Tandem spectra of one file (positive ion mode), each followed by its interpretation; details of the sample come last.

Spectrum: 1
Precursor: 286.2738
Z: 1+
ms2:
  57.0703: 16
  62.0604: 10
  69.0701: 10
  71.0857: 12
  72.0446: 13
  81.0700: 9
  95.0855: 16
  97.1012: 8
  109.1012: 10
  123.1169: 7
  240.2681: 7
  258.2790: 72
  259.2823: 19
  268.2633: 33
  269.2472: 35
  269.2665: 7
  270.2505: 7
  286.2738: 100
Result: Composition C17H36NO2+; not identified further. Retention 6.1 min.
Annotated peaks: 57.0703 C4H9+; 62.0604 C2H8NO+; 69.0701 C5H9+; 71.0857 C5H11+; 72.0446 C3H6NO+; 81.0700 C6H9+; 95.0855 C7H11+; 97.1012 C7H13+; 109.1012 C8H13+; 240.2681 C16H34N+ loss of CH2O2; 258.2790 C16H36NO+ loss of CO; 268.2633 C17H34NO+ loss of H2O; 269.2472 C17H33O2+ loss of NH3; 286.2738 precursor

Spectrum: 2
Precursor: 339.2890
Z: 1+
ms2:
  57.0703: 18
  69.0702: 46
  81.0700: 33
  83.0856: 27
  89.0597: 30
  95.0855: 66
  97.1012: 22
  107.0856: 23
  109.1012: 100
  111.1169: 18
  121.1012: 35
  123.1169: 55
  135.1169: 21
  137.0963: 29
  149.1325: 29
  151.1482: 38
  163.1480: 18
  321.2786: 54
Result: Composition C21H39O3+; not identified further. May be an in-source fragment. Retention 6.1 min.
Annotated peaks: 57.0703 C4H9+; 69.0702 C5H9+; 81.0700 C6H9+; 83.0856 C6H11+; 95.0855 C7H11+; 97.1012 C7H13+; 107.0856 C8H11+; 109.1012 C8H13+; 111.1169 C8H15+; 135.1169 C10H15+; 137.0963 C9H13O+; 149.1325 C11H17+; 151.1482 C11H19+; 163.1480 C12H19+; 321.2786 C21H37O2+ loss of H2O

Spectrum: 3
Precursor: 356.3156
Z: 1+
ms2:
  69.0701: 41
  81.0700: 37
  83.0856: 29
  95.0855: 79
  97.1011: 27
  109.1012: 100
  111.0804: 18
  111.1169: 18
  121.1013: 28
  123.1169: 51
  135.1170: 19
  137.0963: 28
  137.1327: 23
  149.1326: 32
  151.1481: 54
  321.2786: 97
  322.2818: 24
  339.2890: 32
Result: C21H42NO3+; most likely C21H38O3 as [M+NH4]+. No structure assigned. Retention 6.1 min.
Annotated peaks: 69.0701 C5H9+; 81.0700 C6H9+; 83.0856 C6H11+; 95.0855 C7H11+; 97.1011 C7H13+; 109.1012 C8H13+; 111.0804 C7H11O+; 111.1169 C8H15+; 135.1170 C10H15+; 137.0963 C9H13O+; 137.1327 C10H17+; 149.1326 C11H17+; 151.1481 C11H19+; 321.2786 C21H37O2+ loss of H2O + NH3; 339.2890 C21H39O3+ loss of NH3

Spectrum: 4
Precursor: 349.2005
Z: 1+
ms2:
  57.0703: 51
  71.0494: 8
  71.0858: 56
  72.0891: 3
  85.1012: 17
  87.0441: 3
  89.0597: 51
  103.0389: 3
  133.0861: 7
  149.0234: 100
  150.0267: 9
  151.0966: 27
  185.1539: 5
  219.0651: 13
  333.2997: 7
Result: C20H29O5+; most likely C20H28O5 as [M+H]+. No structure assigned. Likely class: Benzene and substituted derivatives. Retention 6.1 min.
Annotated peaks: 57.0703 C4H9+; 71.0494 C4H7O+; 71.0858 C5H11+; 85.1012 C6H13+; 149.0234 C8H5O3+; 151.0966 C6H15O4+; 185.1539 C11H21O2+; 219.0651 C12H11O4+

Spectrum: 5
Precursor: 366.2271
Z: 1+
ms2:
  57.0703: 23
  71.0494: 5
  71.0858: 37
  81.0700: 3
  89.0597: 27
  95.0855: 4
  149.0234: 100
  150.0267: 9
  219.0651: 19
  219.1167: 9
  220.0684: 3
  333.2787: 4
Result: C20H32NO5+; most likely C20H28O5 as [M+NH4]+. No structure assigned. Likely class: Benzene and substituted derivatives. Retention 6.1 min.
Annotated peaks: 57.0703 C4H9+; 71.0494 C4H7O+; 71.0858 C5H11+; 149.0234 C8H5O3+; 219.1167 C17H15+

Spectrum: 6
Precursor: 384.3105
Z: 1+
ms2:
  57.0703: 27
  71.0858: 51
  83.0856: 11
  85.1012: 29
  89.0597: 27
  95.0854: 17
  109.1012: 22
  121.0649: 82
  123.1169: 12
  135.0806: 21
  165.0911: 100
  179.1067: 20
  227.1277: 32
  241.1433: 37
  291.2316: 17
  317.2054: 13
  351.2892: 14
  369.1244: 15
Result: C22H42NO4+; most likely C22H38O4 as [M+NH4]+. No structure assigned. Retention 6.2 min.
Annotated peaks: 57.0703 C4H9+; 71.0858 C5H11+; 83.0856 C6H11+; 85.1012 C6H13+; 95.0854 C7H11+; 109.1012 C8H13+; 121.0649 C8H9O+; 135.0806 C9H11O+; 165.0911 C10H13O2+; 179.1067 C11H15O2+; 227.1277 C12H19O4+; 241.1433 C13H21O4+; 291.2316 C19H31O2+ loss of C3H11NO2

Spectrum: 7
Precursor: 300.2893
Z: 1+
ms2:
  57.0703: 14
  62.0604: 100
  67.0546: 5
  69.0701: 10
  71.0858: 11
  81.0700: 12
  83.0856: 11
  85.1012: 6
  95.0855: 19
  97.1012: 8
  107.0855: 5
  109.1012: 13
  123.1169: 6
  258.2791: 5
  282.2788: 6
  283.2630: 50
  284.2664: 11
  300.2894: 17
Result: NAE 16:0, C18H37NO2, [M+H]+; N-acylethanolamine by its class-specific fragments. Branching and the place of the chain on the backbone are not determined. Retention 6.2 min.
Annotated peaks: 57.0703 C4H9+; 62.0604 C2H8NO+; 67.0546 C5H7+; 69.0701 C5H9+; 71.0858 C5H11+; 81.0700 C6H9+; 83.0856 C6H11+; 85.1012 C6H13+; 95.0855 C7H11+; 97.1012 C7H13+; 107.0855 C8H11+; 109.1012 C8H13+; 258.2791 C16H36NO+ loss of C2H2O; 282.2788 C18H36NO+ loss of H2O; 283.2630 C18H35O2+ loss of NH3; 300.2894 precursor

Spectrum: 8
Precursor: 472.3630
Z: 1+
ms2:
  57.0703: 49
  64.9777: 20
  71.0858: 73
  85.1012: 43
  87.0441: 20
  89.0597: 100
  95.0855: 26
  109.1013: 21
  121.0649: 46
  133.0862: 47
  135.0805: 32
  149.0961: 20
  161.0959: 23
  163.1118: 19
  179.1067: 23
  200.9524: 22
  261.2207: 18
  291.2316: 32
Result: Tentative composition C26H50NO6+. Retention 6.2 min.
Annotated peaks: 57.0703 C4H9+; 71.0858 C5H11+; 85.1012 C6H13+; 87.0441 C4H7O2+; 95.0855 C7H11+; 109.1013 C8H13+; 121.0649 C8H9O+; 135.0805 C9H11O+; 149.0961 C10H13O+; 161.0959 C11H13O+; 163.1118 C11H15O+; 179.1067 C11H15O2+

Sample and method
MS platform: Q Exactive
Run type: blank
Study: Schizophrenia and aging study
